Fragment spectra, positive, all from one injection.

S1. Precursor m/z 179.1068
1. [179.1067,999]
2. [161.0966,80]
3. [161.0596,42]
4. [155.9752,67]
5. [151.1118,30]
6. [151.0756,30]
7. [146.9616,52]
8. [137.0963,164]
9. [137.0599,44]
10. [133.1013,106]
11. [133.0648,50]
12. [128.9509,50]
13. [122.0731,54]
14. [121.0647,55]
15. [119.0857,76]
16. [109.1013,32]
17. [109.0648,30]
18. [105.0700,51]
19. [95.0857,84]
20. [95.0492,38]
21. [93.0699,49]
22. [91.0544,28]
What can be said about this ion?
The ion is C11H15O2+. Likely class: Organooxygen compounds. Observed at 3.5 min.
Fragment ions: 179.1067 C11H15O2+ precursor | 161.0966 C11H13O+ (loss of H2O) | 151.1118 C10H15O+ (loss of CO) | 151.0756 C9H11O2+ (loss of C2H4) | 137.0963 C9H13O+ (loss of C2H2O) | 137.0599 C8H9O2+ (loss of C3H6) | 133.1013 C10H13+ (loss of CH2O2) | 133.0648 C9H9O+ (loss of C2H6O) | 122.0731 C8H10O+• | 121.0647 C8H9O+ (loss of C3H6O) | 119.0857 C9H11+ (loss of C2H4O2) | 109.1013 C8H13+ (loss of C3H2O2) | 109.0648 C7H9O+ (loss of C4H6O) | 105.0700 C8H9+ (loss of C3H6O2) | 95.0857 C7H11+ (loss of C4H4O2) | 95.0492 C6H7O+ (loss of C5H8O) | 93.0699 C7H9+ (loss of C4H6O2) | 91.0544 C7H7+ (loss of C4H8O2)

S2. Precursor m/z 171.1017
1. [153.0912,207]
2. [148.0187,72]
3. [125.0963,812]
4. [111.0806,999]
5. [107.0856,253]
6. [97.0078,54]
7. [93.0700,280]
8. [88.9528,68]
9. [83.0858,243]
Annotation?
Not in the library, but it fragments like 3-phenyllactic acid (O=C(O)C(O)Cc1ccccc1) offset by +4.0313 = +H4. So [M+H]+ of C9H14O3. Most simply four more hydrogens, position undetermined. The formula is firmer than the structure. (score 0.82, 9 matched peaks). Observed at 4.4 min.
Fragment ions: 153.0912 C9H13O2+ (loss of H2O) | 125.0963 C8H13O+ (loss of CH2O2) | 111.0806 C7H11O+ (loss of C2H4O2) | 107.0856 C8H11+ (loss of CH2O2 + H2O) | 93.0700 C7H9+ (loss of C2H6O3) | 83.0858 C6H11+ (loss of C3H4O3)

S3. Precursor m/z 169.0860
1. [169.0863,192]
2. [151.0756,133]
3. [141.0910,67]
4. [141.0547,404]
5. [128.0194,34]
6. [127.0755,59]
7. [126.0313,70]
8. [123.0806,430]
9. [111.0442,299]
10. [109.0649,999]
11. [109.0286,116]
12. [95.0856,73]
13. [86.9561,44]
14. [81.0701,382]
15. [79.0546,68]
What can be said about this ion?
The ion is C9H13O3+. Observed at 3.5 min.
Fragment ions: 169.0863 C9H13O3+ precursor | 151.0756 C9H11O2+ (loss of H2O) | 141.0910 C8H13O2+ (loss of CO) | 141.0547 C7H9O3+ (loss of C2H4) | 127.0755 C7H11O2+ (loss of C2H2O) | 123.0806 C8H11O+ (loss of CH2O2) | 111.0442 C6H7O2+ (loss of C3H6O) | 109.0649 C7H9O+ (loss of C2H4O2) | 109.0286 C6H5O2+ (loss of C3H8O) | 95.0856 C7H11+ (loss of C2H2O3) | 81.0701 C6H9+ (loss of C3H4O3) | 79.0546 C6H7+ (loss of C3H6O3)

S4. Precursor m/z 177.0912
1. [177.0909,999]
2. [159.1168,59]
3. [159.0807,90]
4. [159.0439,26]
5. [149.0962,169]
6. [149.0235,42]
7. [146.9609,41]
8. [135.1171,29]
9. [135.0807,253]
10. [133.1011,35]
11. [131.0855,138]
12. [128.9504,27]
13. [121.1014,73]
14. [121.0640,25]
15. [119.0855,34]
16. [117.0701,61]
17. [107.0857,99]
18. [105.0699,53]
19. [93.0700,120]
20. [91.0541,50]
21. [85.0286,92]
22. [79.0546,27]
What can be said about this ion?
The ion is C11H13O2+. Observed at 4.4 min.
Fragment ions: 177.0909 C11H13O2+ precursor | 159.0807 C11H11O+ (loss of H2O) | 149.0962 C10H13O+ (loss of CO) | 135.0807 C9H11O+ (loss of C2H2O) | 133.1011 C10H13+ (loss of CO2) | 131.0855 C10H11+ (loss of CH2O2) | 121.1014 C9H13+ (loss of C2O2) | 121.0640 C8H9O+ (loss of C3H4O) | 119.0855 C9H11+ (loss of C2H2O2) | 117.0701 C9H9+ (loss of C2H4O2) | 107.0857 C8H11+ (loss of C3H2O2) | 105.0699 C8H9+ (loss of C3H4O2) | 93.0700 C7H9+ (loss of C4H4O2) | 91.0541 C7H7+ (loss of C4H6O2) | 85.0286 C4H5O2+ (loss of C7H8) | 79.0546 C6H7+ (loss of C5H6O2)

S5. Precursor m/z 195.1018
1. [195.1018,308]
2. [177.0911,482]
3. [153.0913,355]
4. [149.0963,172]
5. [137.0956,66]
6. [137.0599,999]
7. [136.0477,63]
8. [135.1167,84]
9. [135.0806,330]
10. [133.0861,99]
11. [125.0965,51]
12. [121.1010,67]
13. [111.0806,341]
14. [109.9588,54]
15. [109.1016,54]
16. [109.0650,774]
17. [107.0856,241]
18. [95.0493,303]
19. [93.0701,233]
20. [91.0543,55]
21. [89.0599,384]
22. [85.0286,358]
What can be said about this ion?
The ion is C11H15O3+. Observed at 4.4 min.
Fragment ions: 195.1018 C11H15O3+ precursor | 177.0911 C11H13O2+ (loss of H2O) | 153.0913 C9H13O2+ (loss of C2H2O) | 149.0963 C10H13O+ (loss of CH2O2) | 137.0956 C9H13O+ (loss of C2H2O2) | 137.0599 C8H9O2+ (loss of C3H6O) | 135.0806 C9H11O+ (loss of C2H4O2) | 125.0965 C8H13O+ (loss of C3H2O2) | 121.1010 C9H13+ (loss of C2H2O3) | 111.0806 C7H11O+ (loss of C4H4O2) | 109.1016 C8H13+ (loss of C3H2O3) | 109.0650 C7H9O+ (loss of C4H6O2) | 107.0856 C8H11+ (loss of C3H4O3) | 95.0493 C6H7O+ | 93.0701 C7H9+ | 91.0543 C7H7+ | 85.0286 C4H5O2+

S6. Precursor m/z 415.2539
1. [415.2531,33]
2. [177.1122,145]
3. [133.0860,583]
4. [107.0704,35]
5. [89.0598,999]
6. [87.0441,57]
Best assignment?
C18H38O10, [M+H]+: Nonaethylene glycol or an isomer (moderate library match). C(CO)OCCOCCOCCOCCOCCOCCOCCOCCO. Compound class: Organic oxygen compounds > Organooxygen compounds. Observed at 3.9 min.
Fragment ions: 415.2531 C18H39O10+ precursor | 177.1122 C8H17O4+ | 133.0860 C6H13O3+ | 107.0704 C4H11O3+ | 89.0598 C4H9O2+ | 87.0441 C4H7O2+

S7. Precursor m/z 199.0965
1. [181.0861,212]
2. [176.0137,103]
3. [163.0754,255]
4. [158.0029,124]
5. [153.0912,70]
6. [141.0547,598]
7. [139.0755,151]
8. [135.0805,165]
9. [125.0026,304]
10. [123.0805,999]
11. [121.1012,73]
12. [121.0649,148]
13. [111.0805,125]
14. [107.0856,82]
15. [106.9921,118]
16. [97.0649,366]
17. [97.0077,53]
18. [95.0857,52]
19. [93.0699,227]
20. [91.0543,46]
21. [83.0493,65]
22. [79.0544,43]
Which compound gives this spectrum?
The ion is C10H15O4+. Observed at 3.2 min.
Fragment ions: 181.0861 C10H13O3+ (loss of H2O) | 163.0754 C10H11O2+ (loss of 2 H2O) | 153.0912 C9H13O2+ (loss of CH2O2) | 141.0547 C7H9O3+ (loss of C3H6O) | 139.0755 C8H11O2+ (loss of C2H4O2) | 135.0805 C9H11O+ (loss of CH2O2 + H2O) | 123.0805 C8H11O+ (loss of C2H4O3) | 121.1012 C9H13+ (loss of CH2O4) | 121.0649 C8H9O+ (loss of C2H6O3) | 111.0805 C7H11O+ (loss of C3H4O3) | 107.0856 C8H11+ (loss of C2H4O4) | 97.0649 C6H9O+ | 95.0857 C7H11+ | 93.0699 C7H9+ | 91.0543 C7H7+ | 83.0493 C5H7O+ | 79.0544 C6H7+

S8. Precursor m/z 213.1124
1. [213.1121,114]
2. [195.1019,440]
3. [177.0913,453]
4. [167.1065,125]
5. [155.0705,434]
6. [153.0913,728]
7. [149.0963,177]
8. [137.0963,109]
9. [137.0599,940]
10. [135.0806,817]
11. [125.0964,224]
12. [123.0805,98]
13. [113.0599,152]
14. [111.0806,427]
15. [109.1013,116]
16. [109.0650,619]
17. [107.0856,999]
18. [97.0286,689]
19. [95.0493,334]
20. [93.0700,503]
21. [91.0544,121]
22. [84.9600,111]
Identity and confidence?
The ion is C11H17O4+. Observed at 4.4 min.
Fragment ions: 213.1121 C11H17O4+ precursor | 195.1019 C11H15O3+ (loss of H2O) | 177.0913 C11H13O2+ (loss of 2 H2O) | 167.1065 C10H15O2+ (loss of CH2O2) | 155.0705 C8H11O3+ (loss of C3H6O) | 153.0913 C9H13O2+ (loss of C2H4O2) | 149.0963 C10H13O+ (loss of CH2O2 + H2O) | 137.0963 C9H13O+ (loss of C2H4O3) | 137.0599 C8H9O2+ (loss of C3H8O2) | 135.0806 C9H11O+ (loss of C2H6O3) | 125.0964 C8H13O+ (loss of C3H4O3) | 123.0805 C8H11O+ (loss of C3H6O3) | 113.0599 C6H9O2+ | 111.0806 C7H11O+ | 109.1013 C8H13+ | 109.0650 C7H9O+ | 107.0856 C8H11+ | 97.0286 C5H5O2+ | 95.0493 C6H7O+ | 93.0700 C7H9+ | 91.0544 C7H7+

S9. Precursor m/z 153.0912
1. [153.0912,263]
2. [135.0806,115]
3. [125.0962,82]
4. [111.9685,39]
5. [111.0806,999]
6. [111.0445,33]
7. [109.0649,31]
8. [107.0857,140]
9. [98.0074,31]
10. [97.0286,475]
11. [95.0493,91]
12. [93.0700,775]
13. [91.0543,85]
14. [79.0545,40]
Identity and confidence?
The ion is C9H13O2+. Co-elutes with S5, which gives this ion as a fragment: possibly formed in the source. Observed at 4.4 min.
Fragment ions: 153.0912 C9H13O2+ precursor | 135.0806 C9H11O+ (loss of H2O) | 125.0962 C8H13O+ (loss of CO) | 111.0806 C7H11O+ (loss of C2H2O) | 107.0857 C8H11+ (loss of CH2O2) | 97.0286 C5H5O2+ (loss of C4H8) | 95.0493 C6H7O+ (loss of C3H6O) | 93.0700 C7H9+ (loss of C2H4O2) | 91.0543 C7H7+ (loss of C2H6O2) | 79.0545 C6H7+ (loss of C3H6O2)

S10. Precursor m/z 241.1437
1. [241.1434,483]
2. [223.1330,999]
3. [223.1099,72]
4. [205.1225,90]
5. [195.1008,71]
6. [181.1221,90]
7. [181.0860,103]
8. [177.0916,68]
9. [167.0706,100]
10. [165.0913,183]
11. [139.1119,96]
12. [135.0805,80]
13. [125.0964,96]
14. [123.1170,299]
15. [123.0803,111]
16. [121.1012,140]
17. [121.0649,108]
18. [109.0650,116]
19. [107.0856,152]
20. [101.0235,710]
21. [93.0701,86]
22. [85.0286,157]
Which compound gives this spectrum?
C13H21O4+; most likely C13H20O4 as [M+H]+. No structure assigned. Observed at 4.4 min.
Fragment ions: 241.1434 C13H21O4+ precursor | 223.1330 C13H19O3+ (loss of H2O) | 205.1225 C13H17O2+ (loss of 2 H2O) | 195.1008 C11H15O3+ (loss of C2H6O) | 181.1221 C11H17O2+ (loss of C2H4O2) | 181.0860 C10H13O3+ (loss of C3H8O) | 177.0916 C11H13O2+ (loss of C2H8O2) | 167.0706 C9H11O3+ (loss of C4H10O) | 165.0913 C10H13O2+ (loss of C3H8O2) | 139.1119 C9H15O+ | 135.0805 C9H11O+ | 125.0964 C8H13O+ | 123.1170 C9H15+ | 123.0803 C8H11O+ | 121.1012 C9H13+ | 121.0649 C8H9O+ | 109.0650 C7H9O+ | 107.0856 C8H11+ | 101.0235 C4H5O3+ | 93.0701 C7H9+ | 85.0286 C4H5O2+

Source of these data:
Source given for the study: environmental samples
Mass spectrometer: Q Exactive
Material: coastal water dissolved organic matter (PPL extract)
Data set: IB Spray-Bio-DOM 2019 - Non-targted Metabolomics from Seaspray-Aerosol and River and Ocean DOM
